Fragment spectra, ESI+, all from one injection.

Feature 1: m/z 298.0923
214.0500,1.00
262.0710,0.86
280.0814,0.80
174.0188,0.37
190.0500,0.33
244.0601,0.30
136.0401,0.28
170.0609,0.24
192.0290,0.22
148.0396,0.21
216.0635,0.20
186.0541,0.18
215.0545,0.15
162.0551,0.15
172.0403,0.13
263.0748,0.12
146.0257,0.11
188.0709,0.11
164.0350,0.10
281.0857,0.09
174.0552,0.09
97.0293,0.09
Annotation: C13H16NO7+; most likely C13H15NO7 as [M+H]+. No structure assigned. It comes off at 95 s.
Peaks:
  97.0293 = C5H5O2+
  136.0401 = C7H6NO2+
  148.0396 = C8H6NO2+
  162.0551 = C9H8NO2+
  164.0350 = C8H6NO3+
  170.0609 = C11H8NO+
  172.0403 = C10H6NO2+
  174.0552 = C10H8NO2+
  186.0541 = C8H10O5+•
  188.0709 = C11H10NO2+
  190.0500 = C10H8NO3+
  192.0290 = C9H6NO4+
  214.0500 = C12H8NO3+ (CH8O4 lost)
  216.0635 = C9H12O6+•
  244.0601 = C13H10NO4+ (3 H2O lost)
  262.0710 = C13H12NO5+ (2 H2O lost)
  280.0814 = C13H14NO6+ (H2O lost)
Structure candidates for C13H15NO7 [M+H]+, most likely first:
  O=C(O)c1cccc2c1NC1OC(CO)C(O)CC1(O)O2 (in silico) 0.13
  not listed 0.87

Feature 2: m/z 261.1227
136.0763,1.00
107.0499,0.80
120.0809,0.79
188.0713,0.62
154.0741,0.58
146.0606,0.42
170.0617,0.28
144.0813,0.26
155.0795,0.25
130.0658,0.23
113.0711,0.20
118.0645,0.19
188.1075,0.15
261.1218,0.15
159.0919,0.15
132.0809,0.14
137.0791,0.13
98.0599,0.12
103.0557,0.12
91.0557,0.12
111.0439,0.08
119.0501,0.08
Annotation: [M+H]+ of C14H16N2O3: cyclo(tyrosyl-prolyl), O=C1NC(Cc2ccc(O)cc2)C(=O)N2CCCC12, or an isomer much like it. Class: Carboxylic acids and derivatives. It comes off at 96 s.
Peaks:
  98.0599 = C5H8NO+
  107.0499 = C7H7O+
  111.0439 = C6H7O2+
  113.0711 = C5H9N2O+
  118.0645 = C8H8N+
  119.0501 = C8H7O+
  120.0809 = C8H10N+
  130.0658 = C9H8N+
  132.0809 = C9H10N+
  136.0763 = C8H10NO+
  144.0813 = C10H10N+
  146.0606 = C9H8NO+
  154.0741 = C7H10N2O2+•
  159.0919 = C10H11N2+
  170.0617 = C11H8NO+ (C3H9NO2 lost)
  188.0713 = C11H10NO2+ (C3H7NO lost)
  188.1075 = C12H14NO+ (C2H3NO2 lost)
  261.1218 = C14H17N2O3+ precursor
Structure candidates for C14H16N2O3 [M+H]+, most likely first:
  cyclo(tyrosyl-prolyl), O=C1NC(Cc2ccc(O)cc2)C(=O)N2CCCC12 0.97
  not listed 0.03

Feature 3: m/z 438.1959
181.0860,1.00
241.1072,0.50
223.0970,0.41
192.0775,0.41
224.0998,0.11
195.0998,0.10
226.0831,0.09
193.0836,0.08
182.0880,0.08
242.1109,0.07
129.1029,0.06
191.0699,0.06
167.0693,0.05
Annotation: C18H32NO11+; most likely C18H28O11 as [M+NH4]+. No structure assigned. It comes off at 98 s.
Peaks:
  181.0860 = C10H13O3+
  191.0699 = C11H11O3+
  192.0775 = C11H12O3+•
  223.0970 = C12H15O4+
  241.1072 = C12H17O5+

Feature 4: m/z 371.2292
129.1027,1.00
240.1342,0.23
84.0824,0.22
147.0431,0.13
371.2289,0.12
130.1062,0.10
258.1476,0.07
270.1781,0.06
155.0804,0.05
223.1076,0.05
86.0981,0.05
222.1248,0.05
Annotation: Ion formula C17H31N4O5+; adduct and structure open. It comes off at 105 s.
Peaks:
  129.1027 = C6H13N2O+
  147.0431 = C7H5N3O+•
  222.1248 = C11H16N3O2+
  223.1076 = C11H15N2O3+
  240.1342 = C11H18N3O3+
  371.2289 = C17H31N4O5+ precursor
Structure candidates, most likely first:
  Glu-Lys-Leu, CC(C)CC(NC(=O)C(CCCCN)NC(=O)C(N)CCC(=O)O)C(=O)O as [M+H-H2O]+ 0.06
  CC(C)CC(NC(=O)C(CCCCN)NC(=O)C1CCC(=O)N1)C(=O)O as [M+H]+ (in silico) 0.04
  Glu-Lys-Ile, CCC(C)C(NC(=O)C(CCCCN)NC(=O)C(N)CCC(=O)O)C(=O)O as [M+H-H2O]+ 0.04
  not listed 0.86

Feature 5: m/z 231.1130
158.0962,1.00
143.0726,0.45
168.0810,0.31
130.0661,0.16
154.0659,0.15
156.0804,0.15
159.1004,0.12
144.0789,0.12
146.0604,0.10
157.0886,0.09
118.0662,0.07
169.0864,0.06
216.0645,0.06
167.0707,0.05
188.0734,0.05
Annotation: [M+H]+ of Tetrahydroharman-3-carboxylic acid (C13H14N2O2); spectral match. CC1NC(C(=O)O)Cc2c1[nH]c1ccccc21. Belongs to Alkaloids and derivatives / Harmala alkaloids. It comes off at 105 s.
Peaks:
  118.0662 = C8H8N+
  130.0661 = C9H8N+ indolylmethyl (quinolinium)
  143.0726 = C10H9N+•
  146.0604 = C9H8NO+ (C4H7NO lost)
  154.0659 = C11H8N+ (C2H7NO2 lost)
  156.0804 = C11H10N+ (C2H5NO2 lost)
  158.0962 = C11H12N+ (C2H3NO2 lost)
  168.0810 = C12H10N+ (CH5NO2 lost)

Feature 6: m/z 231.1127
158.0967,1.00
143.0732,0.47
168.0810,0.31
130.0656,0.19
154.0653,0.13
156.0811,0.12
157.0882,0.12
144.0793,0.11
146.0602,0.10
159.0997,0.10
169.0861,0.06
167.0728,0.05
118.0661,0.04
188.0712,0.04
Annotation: [M+H]+, C13H14N2O2, CC1NC(C(=O)O)Cc2c1[nH]c1ccccc21, Tetrahydroharman-3-carboxylic acid [level 2]. (Alkaloids and derivatives > Harmala alkaloids). It comes off at 107 s.
Peaks:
  118.0661 = C8H8N+
  130.0656 = C9H8N+ indolylmethyl (quinolinium)
  143.0732 = C10H9N+•
  146.0602 = C9H8NO+ (C4H7NO lost)
  154.0653 = C11H8N+ (C2H7NO2 lost)
  156.0811 = C11H10N+ (C2H5NO2 lost)
  157.0882 = C11H11N+•
  158.0967 = C11H12N+ (C2H3NO2 lost)
  168.0810 = C12H10N+ (CH5NO2 lost)
  188.0712 = C11H10NO2+ (C2H5N lost)

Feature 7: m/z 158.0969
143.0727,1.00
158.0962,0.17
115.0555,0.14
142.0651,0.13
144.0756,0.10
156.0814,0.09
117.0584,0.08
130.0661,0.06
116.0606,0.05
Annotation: Ion formula C11H12N+; adduct and structure open. Possibly formed in the source. It comes off at 107 s.
Peaks:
  115.0555 = C9H7+ (C2H5N lost)
  130.0661 = C9H8N+ (C2H4 lost)
  142.0651 = C10H8N+ (CH4 lost)
  143.0727 = C10H9N+•
  158.0962 = C11H12N+ precursor

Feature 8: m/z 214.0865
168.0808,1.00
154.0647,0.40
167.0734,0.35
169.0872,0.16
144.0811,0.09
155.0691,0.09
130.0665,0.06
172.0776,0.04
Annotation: C13H12NO2+; most likely C13H11NO2 as [M+H]+. No structure assigned. It comes off at 108 s.
Peaks:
  130.0665 = C9H8N+ (C4H4O2 lost)
  144.0811 = C10H10N+ (C3H2O2 lost)
  154.0647 = C11H8N+ (C2H4O2 lost)
  167.0734 = C12H9N+•
  168.0808 = C12H10N+ (CH2O2 lost)
Structure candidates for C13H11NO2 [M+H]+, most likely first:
  5-(1H-indol-3-yl)penta-2,4-dienoic acid, O=C(O)C=CC=Cc1c[nH]c2ccccc12 0.05
  2-(3H-pyrrolo[1,2-a]indol-3-yl)acetic acid, O=C(O)CC1C=Cn2c1cc1ccccc12 0.05
  not listed 0.90

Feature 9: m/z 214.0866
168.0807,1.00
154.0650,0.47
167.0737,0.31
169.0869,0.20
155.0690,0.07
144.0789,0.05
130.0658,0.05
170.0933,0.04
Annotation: Ion formula C13H12NO2+; adduct and structure open. It comes off at 109 s.
Peaks:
  130.0658 = C9H8N+ (C4H4O2 lost)
  154.0650 = C11H8N+ (C2H4O2 lost)
  167.0737 = C12H9N+•
  168.0807 = C12H10N+ (CH2O2 lost)

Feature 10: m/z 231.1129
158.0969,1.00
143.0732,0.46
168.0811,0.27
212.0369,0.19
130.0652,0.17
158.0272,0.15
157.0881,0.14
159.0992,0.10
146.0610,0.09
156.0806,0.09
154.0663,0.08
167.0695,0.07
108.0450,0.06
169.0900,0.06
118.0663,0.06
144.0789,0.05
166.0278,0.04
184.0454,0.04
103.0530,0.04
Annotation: Level 3: C13H14N2O2 | [M+H]+ | Tetrahydroharman-3-carboxylic acid or isomer | CC1NC(C(=O)O)Cc2c1[nH]c1ccccc21. Class: Harmala alkaloids. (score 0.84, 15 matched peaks). It comes off at 122 s.
Peaks:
  118.0663 = C8H8N+
  130.0652 = C9H8N+
  143.0732 = C10H9N+•
  146.0610 = C9H8NO+ (C4H7NO lost)
  154.0663 = C11H8N+ (C2H7NO2 lost)
  156.0806 = C11H10N+ (C2H5NO2 lost)
  157.0881 = C11H11N+•
  158.0969 = C11H12N+ (C2H3NO2 lost)
  168.0811 = C12H10N+ (CH5NO2 lost)

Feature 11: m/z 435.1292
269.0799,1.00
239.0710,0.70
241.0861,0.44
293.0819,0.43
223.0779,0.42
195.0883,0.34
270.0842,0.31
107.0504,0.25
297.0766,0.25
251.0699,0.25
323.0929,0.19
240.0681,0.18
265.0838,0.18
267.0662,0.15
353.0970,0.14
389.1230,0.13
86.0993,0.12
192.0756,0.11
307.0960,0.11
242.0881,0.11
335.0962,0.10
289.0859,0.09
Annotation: C21H23O10+; most likely C21H22O10 as [M+H]+. No structure assigned. It comes off at 125 s.
Peaks:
  107.0504 = C7H7O+
  195.0883 = C7H15O6+
  239.0710 = C15H11O3+
  241.0861 = C15H13O3+
  251.0699 = C16H11O3+
  267.0662 = C16H11O4+
  269.0799 = C16H13O4+
  289.0859 = C19H13O3+
  293.0819 = C18H13O4+
  297.0766 = C17H13O5+
  307.0960 = C19H15O4+
  323.0929 = C19H15O5+
  335.0962 = C13H19O10+
  389.1230 = C20H21O8+ (CH2O2 lost)
Structure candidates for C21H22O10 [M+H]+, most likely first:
  O=C1c2ccc(O)c(C3OC(CO)C(O)C(O)C3O)c2OC1(O)Cc1ccc(O)cc1 0.24
  not listed 0.76

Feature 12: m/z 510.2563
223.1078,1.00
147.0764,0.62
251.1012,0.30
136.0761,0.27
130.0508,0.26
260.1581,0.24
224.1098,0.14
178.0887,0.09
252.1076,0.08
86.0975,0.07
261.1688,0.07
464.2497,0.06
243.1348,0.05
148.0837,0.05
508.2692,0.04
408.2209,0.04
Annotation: C23H36N5O8+; most likely C23H35N5O8 as [M+H]+. No structure assigned. Class: Polypeptides. It comes off at 141 s.
Peaks:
  86.0975 = C5H12N+
  130.0508 = C5H8NO3+
  136.0761 = C8H10NO+
  147.0764 = C5H11N2O3+
  223.1078 = C11H15N2O3+
  243.1348 = C11H19N2O4+
  252.1076 = C9H18NO7+
  260.1581 = C20H20+•
  464.2497 = C22H34N5O6+ (CH2O2 lost)
Structure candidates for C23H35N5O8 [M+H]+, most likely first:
  CC(C)CC(NC(=O)C(Cc1ccc(O)cc1)NC(=O)C(N)CO)C(=O)NC(CCC(N)=O)C(=O)O (in silico) 0.08
  CCC(C)C(NC(=O)C(Cc1ccc(O)cc1)NC(=O)C(N)CO)C(=O)NC(CCC(N)=O)C(=O)O (in silico) 0.04
  not listed 0.88

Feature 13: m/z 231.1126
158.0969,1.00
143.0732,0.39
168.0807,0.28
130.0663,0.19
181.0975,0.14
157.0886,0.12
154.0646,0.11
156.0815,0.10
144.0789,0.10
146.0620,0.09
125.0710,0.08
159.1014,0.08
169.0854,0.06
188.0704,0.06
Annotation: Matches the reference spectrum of Tetrahydroharman-3-carboxylic acid. Formula C13H14N2O2, ion [M+H]+, structure c1cccc2[nH]c3c(c12)CC(C(=O)O)NC3C. A positional isomer or stereoisomer could give the same spectrum. Compound class: Alkaloids and derivatives / Harmala alkaloids. It comes off at 151 s.
Peaks:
  130.0663 = C9H8N+ indolylmethyl (quinolinium)
  143.0732 = C10H9N+•
  154.0646 = C11H8N+ (C2H7NO2 lost)
  156.0815 = C11H10N+ (C2H5NO2 lost)
  157.0886 = C11H11N+•
  158.0969 = C11H12N+ (C2H3NO2 lost)
  168.0807 = C12H10N+ (CH5NO2 lost)
  188.0704 = C11H10NO2+ (C2H5N lost)

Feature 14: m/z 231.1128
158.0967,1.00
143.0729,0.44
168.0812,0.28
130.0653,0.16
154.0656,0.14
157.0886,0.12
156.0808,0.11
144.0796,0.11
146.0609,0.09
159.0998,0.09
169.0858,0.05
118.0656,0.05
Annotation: C13H14N2O2, seen as [M+H]+. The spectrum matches Tetrahydroharman-3-carboxylic acid, CC1NC(C(=O)O)Cc2c1[nH]c1ccccc21 (MSI level 2). Class: Alkaloids and derivatives > Harmala alkaloids. It comes off at 152 s.
Peaks:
  118.0656 = C8H8N+
  130.0653 = C9H8N+ indolylmethyl (quinolinium)
  143.0729 = C10H9N+•
  146.0609 = C9H8NO+ (C4H7NO lost)
  154.0656 = C11H8N+ (C2H7NO2 lost)
  156.0808 = C11H10N+ (C2H5NO2 lost)
  157.0886 = C11H11N+•
  158.0967 = C11H12N+ (C2H3NO2 lost)
  168.0812 = C12H10N+ (CH5NO2 lost)

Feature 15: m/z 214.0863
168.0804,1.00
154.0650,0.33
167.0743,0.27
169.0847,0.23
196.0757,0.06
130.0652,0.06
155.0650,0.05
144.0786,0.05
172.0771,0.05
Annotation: C13H12NO2+; most likely C13H11NO2 as [M+H]+. No structure assigned. It comes off at 153 s.
Peaks:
  130.0652 = C9H8N+ (C4H4O2 lost)
  154.0650 = C11H8N+ (C2H4O2 lost)
  167.0743 = C12H9N+•
  168.0804 = C12H10N+ (CH2O2 lost)
  172.0771 = C11H10NO+ (C2H2O lost)
  196.0757 = C13H10NO+ (H2O lost)

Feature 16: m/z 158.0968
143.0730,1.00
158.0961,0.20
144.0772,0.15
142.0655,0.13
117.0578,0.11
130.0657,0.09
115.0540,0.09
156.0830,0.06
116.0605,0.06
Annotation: Ion formula C11H12N+; adduct and structure open. Possibly formed in the source. It comes off at 154 s.
Peaks:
  115.0540 = C9H7+ (C2H5N lost)
  117.0578 = C8H7N+•
  130.0657 = C9H8N+ (C2H4 lost)
  142.0655 = C10H8N+ (CH4 lost)
  143.0730 = C10H9N+•
  158.0961 = C11H12N+ precursor

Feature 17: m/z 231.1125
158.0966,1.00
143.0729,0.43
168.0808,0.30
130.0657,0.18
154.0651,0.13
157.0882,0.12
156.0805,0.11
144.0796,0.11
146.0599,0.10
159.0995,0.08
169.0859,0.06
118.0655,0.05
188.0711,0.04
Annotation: Level 2: Tetrahydroharman-3-carboxylic acid | C13H14N2O2 | [M+H]+ | CC1NC(C(=O)O)Cc2c1[nH]c1ccccc21. (Harmala alkaloids). It comes off at 157 s.
Peaks:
  118.0655 = C8H8N+
  130.0657 = C9H8N+ indolylmethyl (quinolinium)
  143.0729 = C10H9N+•
  146.0599 = C9H8NO+ (C4H7NO lost)
  154.0651 = C11H8N+ (C2H7NO2 lost)
  156.0805 = C11H10N+ (C2H5NO2 lost)
  157.0882 = C11H11N+•
  158.0966 = C11H12N+ (C2H3NO2 lost)
  168.0808 = C12H10N+ (CH5NO2 lost)
  188.0711 = C11H10NO2+ (C2H5N lost)

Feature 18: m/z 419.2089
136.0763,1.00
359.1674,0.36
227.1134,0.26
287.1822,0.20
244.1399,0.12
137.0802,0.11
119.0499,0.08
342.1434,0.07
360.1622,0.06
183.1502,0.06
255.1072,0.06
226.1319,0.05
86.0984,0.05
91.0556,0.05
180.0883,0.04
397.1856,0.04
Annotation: No confident match or formula. It comes off at 161 s.

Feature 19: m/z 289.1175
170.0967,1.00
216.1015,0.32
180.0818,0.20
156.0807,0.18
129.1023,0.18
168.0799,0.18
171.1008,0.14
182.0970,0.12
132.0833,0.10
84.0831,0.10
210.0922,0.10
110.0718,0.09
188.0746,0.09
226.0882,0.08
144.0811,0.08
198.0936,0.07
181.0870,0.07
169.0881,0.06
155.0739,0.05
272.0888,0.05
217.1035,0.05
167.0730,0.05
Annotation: C15H17N2O4+; most likely C15H16N2O4 as [M+H]+. No structure assigned. It comes off at 164 s.
Peaks:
  144.0811 = C10H10N+
  156.0807 = C11H10N+
  170.0967 = C12H12N+
  180.0818 = C13H10N+
  182.0970 = C13H12N+
  210.0922 = C14H12NO+ (CH5NO3 lost)
  216.1015 = C13H14NO2+ (C2H3NO2 lost)
  226.0882 = C14H12NO2+ (CH5NO2 lost)
Structure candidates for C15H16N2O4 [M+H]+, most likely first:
  O=C(O)CCC1NC(C(=O)O)Cc2c1[nH]c1ccccc21 0.49
  O=C(O)CCC1(C(=O)O)NCCc2c1[nH]c1ccccc21 0.09
  not listed 0.42

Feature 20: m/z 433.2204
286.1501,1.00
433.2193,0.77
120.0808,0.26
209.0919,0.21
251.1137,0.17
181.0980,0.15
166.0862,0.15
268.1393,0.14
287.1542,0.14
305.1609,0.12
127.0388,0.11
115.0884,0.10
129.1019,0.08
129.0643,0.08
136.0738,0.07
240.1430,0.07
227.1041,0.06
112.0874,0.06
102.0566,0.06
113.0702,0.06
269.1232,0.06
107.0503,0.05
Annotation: C20H29N6O5+; most likely C20H28N6O5 as [M+H]+. No structure assigned. Class: Polypeptides. It comes off at 169 s.
Peaks:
  107.0503 = C7H7O+
  112.0874 = C5H10N3+
  120.0808 = C8H10N+
  127.0388 = C6H7O3+
  129.1019 = C6H13N2O+
  166.0862 = C9H12NO2+
  181.0980 = C9H13N2O2+
  209.0919 = C10H13N2O3+
  251.1137 = C11H15N4O3+
  286.1501 = C11H20N5O4+
  305.1609 = C15H21N4O3+
  433.2193 = C20H29N6O5+ precursor
Structure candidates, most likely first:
  N=C(N)NCCCC(NC(=O)C1CCC(=O)N1)C(=O)NC(Cc1ccccc1)C(=O)O as [M+H]+ (in silico) 0.14
  Glu-Arg-Phe, NC(N)=NCCCC(NC(=O)C(N)CCC(=O)O)C(=O)NC(Cc1ccccc1)C(=O)O as [M+H-H2O]+ 0.04
  not listed 0.82

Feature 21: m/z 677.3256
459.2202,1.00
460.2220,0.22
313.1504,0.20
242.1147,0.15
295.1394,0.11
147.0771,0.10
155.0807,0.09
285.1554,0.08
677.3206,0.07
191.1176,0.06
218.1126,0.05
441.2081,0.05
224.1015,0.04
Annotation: C30H45N8O10+; most likely C30H44N8O10 as [M+H]+. No structure assigned. Class: Polypeptides. It comes off at 174 s.
Peaks:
  147.0771 = C5H11N2O3+
  191.1176 = C11H15N2O+
  677.3206 = C30H45N8O10+ precursor
Structure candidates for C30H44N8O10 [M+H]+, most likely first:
  CC(N)C(=O)NC(Cc1ccccc1)C(=O)N1CCCC1C(=O)NCC(=O)NC(CO)C(=O)NC(C)C(=O)NC(CCC(N)=O)C(=O)O (in silico) 0.18
  not listed 0.82

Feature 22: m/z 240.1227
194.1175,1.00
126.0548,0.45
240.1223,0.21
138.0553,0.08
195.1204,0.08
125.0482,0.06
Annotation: C12H18NO4+; most likely C12H17NO4 as [M+H]+. No structure assigned. Class: Carboxylic acids and derivatives. It comes off at 182 s.
Peaks:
  126.0548 = C6H8NO2+
  138.0553 = C7H8NO2+
  194.1175 = C11H16NO2+ (CH2O2 lost)
  240.1223 = C12H18NO4+ precursor
Structure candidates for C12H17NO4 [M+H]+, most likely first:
  Cc1c(O)c(=O)ccn1C(CC(C)C)C(=O)O 0.14
  Cc1cc(O)cc(=O)n1C(CC(C)C)C(=O)O 0.10
  CCC(C)C(C(=O)O)n1ccc(=O)c(O)c1C 0.04
  not listed 0.72

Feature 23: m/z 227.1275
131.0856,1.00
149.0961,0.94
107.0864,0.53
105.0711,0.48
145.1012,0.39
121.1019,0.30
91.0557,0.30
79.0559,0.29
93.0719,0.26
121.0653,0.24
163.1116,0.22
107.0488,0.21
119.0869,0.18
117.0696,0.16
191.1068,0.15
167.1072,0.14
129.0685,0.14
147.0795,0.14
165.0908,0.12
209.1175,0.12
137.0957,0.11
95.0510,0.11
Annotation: Putatively 12-hydroxyjasmonic acid (C12H18O4, [M+H]+): O=C1CCC(CC(=O)O)C1CC=CCCO. Compound class: Fatty Acyls. It comes off at 198 s.
Peaks:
  105.0711 = C8H9+
  107.0488 = C7H7O+
  107.0864 = C8H11+
  117.0696 = C9H9+
  119.0869 = C9H11+
  121.0653 = C8H9O+
  121.1019 = C9H13+
  131.0856 = C10H11+ (C2H8O4 lost)
  137.0957 = C9H13O+ (C3H6O3 lost)
  145.1012 = C11H13+ (CH6O4 lost)
  149.0961 = C10H13O+ (C2H6O3 lost)
  163.1116 = C11H15O+ (CH2O2 + H2O lost)
  165.0908 = C10H13O2+ (C2H6O2 lost)
  167.1072 = C10H15O2+ (*C1CCC(=O)C1CC=CCCO)
  191.1068 = C12H15O2+ (2 H2O lost)
  209.1175 = C12H17O3+ (H2O lost)

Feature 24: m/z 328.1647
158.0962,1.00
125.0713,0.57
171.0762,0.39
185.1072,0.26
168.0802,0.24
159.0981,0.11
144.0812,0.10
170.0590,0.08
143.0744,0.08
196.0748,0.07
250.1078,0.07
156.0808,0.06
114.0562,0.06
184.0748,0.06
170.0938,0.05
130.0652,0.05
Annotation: C18H22N3O3+; most likely C18H21N3O3 as [M+H]+. No structure assigned. Class: Harmala alkaloids. It comes off at 215 s.
Peaks:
  114.0562 = C5H8NO2+
  125.0713 = C6H9N2O+
  130.0652 = C9H8N+
  144.0812 = C10H10N+
  156.0808 = C11H10N+
  158.0962 = C11H12N+
  168.0802 = C12H10N+
  170.0938 = C7H12N3O2+
  171.0762 = C7H11N2O3+
  185.1072 = C12H13N2+
Structure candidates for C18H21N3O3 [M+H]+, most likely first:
  CC1NC(C(=O)N2CCCC2C(=O)O)Cc2c1[nH]c1ccccc21 (in silico) 0.17
  not listed 0.83

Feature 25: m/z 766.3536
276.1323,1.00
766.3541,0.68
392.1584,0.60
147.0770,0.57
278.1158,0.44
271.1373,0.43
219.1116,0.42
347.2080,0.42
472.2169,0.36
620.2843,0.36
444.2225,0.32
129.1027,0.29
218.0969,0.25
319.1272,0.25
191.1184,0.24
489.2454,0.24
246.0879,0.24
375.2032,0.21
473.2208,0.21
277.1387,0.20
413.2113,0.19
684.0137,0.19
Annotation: Unknown. It comes off at 222 s.

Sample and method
Source given for the study: food metagenome
Acquired on: maXis
Setting: solid material, frozen
Extract: ethanol-water (19:1)
Material: Tempeh_fermented_soybean_product
Food category: food_source_plant
Method: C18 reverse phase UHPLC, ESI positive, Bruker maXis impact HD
Study: GFOP - Food - Beverage - Data set 1
MassIVE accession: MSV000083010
